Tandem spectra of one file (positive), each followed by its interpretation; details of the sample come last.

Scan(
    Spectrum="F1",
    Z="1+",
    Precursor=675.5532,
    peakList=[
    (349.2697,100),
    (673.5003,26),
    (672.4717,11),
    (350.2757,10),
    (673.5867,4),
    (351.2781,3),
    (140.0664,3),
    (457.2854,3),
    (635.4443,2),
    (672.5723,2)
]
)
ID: Likely formula C20H38O3 ([2M+Na]+, ion C40H76NaO6+). Likely class: Fatty Acyls. This ion alone may not settle the call. Retention time: 10.7 min.

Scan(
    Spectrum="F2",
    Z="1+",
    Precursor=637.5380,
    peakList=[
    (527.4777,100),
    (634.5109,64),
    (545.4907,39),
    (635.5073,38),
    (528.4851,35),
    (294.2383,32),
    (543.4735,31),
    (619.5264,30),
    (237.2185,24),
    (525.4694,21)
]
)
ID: Ion formula C39H73O6+; adduct and structure open. Retention time: 13.0 min.
Annotated peaks: 619.5264 C39H71O5+ loss of H2O | 545.4907 C36H65O3+ loss of C3H8O3 | 543.4735 C36H63O3+ loss of C3H10O3 | 527.4777 C36H63O2+ | 237.2185 C16H29O+
Ranked candidates for C39H72O6 [M+H]+: CCCCCCC(O)CC=CCCCCCCCC(=O)OCC(C)OC(=O)CCCCCCCC=CCC(O)CCCCCC 0.09 | CCCCCCC(O)CC=CCCCCCCCC(=O)OCCCOC(=O)CCCCCCCC=CCC(O)CCCCCC 0.07 | other 0.84

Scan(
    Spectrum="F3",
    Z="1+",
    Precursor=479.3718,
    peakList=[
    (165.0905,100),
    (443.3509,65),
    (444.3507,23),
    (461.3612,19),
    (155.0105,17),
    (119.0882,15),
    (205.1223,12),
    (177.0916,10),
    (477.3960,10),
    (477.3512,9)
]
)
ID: Ion formula C29H51O5+; adduct and structure open. Retention time: 8.8 min.
Annotated peaks: 461.3612 C29H49O4+ loss of H2O | 443.3509 C29H47O3+ loss of 2 H2O | 205.1223 C13H17O2+ | 177.0916 C11H13O2+ | 165.0905 C10H13O2+

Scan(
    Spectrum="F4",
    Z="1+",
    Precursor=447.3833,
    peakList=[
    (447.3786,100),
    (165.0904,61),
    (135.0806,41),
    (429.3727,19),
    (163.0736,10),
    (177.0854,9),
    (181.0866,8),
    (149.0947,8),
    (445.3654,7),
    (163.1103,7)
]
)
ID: Ion formula C29H51O3+; adduct and structure open. Likely class: Prenol lipids. Retention time: 13.3 min.
Annotated peaks: 447.3786 C29H51O3+ precursor | 429.3727 C29H49O2+ loss of H2O | 181.0866 C10H13O3+ | 165.0904 C10H13O2+ | 163.1103 C11H15O+ | 163.0736 C10H11O2+ | 149.0947 C10H13O+ | 135.0806 C9H11O+

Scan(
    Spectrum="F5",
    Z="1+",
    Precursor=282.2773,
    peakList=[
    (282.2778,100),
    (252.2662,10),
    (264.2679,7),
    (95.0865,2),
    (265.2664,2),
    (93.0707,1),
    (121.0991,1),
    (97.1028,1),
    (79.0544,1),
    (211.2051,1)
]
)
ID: Ion formula C18H36NO+; adduct and structure open. Retention time: 7.1 min.
Annotated peaks: 282.2778 C18H36NO+ precursor | 264.2679 C18H34N+ loss of H2O | 252.2662 C17H34N+ loss of CH2O | 211.2051 C14H27O+ loss of C4H9N | 95.0865 C7H11+ | 93.0707 C7H9+ | 79.0544 C6H7+

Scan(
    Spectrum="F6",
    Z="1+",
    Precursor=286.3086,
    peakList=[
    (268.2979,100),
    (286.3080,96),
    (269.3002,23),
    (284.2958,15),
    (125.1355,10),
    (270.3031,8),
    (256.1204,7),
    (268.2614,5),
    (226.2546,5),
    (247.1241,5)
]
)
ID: Likely formula C18H39NO ([M+H]+, ion C18H40NO+). Retention time: 7.8 min.
Annotated peaks: 286.3080 C18H40NO+ precursor | 268.2979 C18H38N+ loss of H2O

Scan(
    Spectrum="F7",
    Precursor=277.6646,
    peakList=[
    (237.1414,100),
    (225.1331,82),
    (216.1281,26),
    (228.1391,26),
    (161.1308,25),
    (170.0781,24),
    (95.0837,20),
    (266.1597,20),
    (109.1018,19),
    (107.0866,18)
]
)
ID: Unassigned. Retention time: 6.3 min.

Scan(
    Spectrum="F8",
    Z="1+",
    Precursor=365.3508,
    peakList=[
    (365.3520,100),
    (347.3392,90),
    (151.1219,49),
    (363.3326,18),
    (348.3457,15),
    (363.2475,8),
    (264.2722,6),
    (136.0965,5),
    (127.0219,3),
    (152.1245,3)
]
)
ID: Likely formula C23H44N2O ([M+H]+, ion C23H45N2O+). Retention time: 8.3 min.
Annotated peaks: 365.3520 C23H45N2O+ precursor | 347.3392 C23H43N2+ loss of H2O | 151.1219 C9H15N2+

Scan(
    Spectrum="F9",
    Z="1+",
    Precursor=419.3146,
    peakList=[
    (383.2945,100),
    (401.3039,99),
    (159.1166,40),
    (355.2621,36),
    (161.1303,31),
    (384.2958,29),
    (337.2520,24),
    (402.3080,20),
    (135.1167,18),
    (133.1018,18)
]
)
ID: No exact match. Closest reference: a known compound, COC(=O)CCC(C)C1CCC2C3CC(=O)C4CC(O)CCC4(C)C3CCC12C ([M+H]+ 405.2999), shifted by +14.0157 (+CH2). So [M+H]+ of C26H42O4. The formula is firmer than the structure. Retention time: 6.7 min.
Annotated peaks: 401.3039 C26H41O3+ loss of H2O | 383.2945 C26H39O2+ loss of 2 H2O | 337.2520 C24H33O+ loss of C2H10O3 | 159.1166 C12H15+ | 135.1167 C10H15+ | 133.1018 C10H13+

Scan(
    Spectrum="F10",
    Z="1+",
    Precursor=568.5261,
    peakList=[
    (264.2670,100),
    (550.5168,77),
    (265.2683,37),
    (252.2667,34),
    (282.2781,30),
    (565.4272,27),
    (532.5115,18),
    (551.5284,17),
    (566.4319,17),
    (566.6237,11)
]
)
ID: Likely formula C35H69NO4 ([M+H]+, ion C35H70NO4+). Retention time: 13.2 min.
Annotated peaks: 550.5168 C35H68NO3+ loss of H2O | 282.2781 C18H36NO+ | 264.2670 C18H34N+ | 252.2667 C17H34N+

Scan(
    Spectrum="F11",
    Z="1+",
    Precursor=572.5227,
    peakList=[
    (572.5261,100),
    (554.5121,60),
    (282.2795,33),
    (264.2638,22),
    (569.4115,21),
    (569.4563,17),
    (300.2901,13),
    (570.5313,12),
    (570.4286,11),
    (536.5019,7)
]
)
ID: Ion formula C34H70NO5+; adduct and structure open. Retention time: 12.9 min.
Annotated peaks: 572.5261 C34H70NO5+ precursor | 554.5121 C34H68NO4+ loss of H2O | 536.5019 C34H66NO3+ loss of 2 H2O | 300.2901 C18H38NO2+ | 282.2795 C18H36NO+

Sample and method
Sample origin: Mus musculus
Mass spectrometer: maXis
Preparation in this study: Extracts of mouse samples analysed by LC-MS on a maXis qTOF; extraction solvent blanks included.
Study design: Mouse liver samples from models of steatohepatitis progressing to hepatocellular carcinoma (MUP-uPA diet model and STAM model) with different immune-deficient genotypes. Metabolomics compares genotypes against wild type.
This injection: genotype: IgHEL transgenic; model: STAM
Study: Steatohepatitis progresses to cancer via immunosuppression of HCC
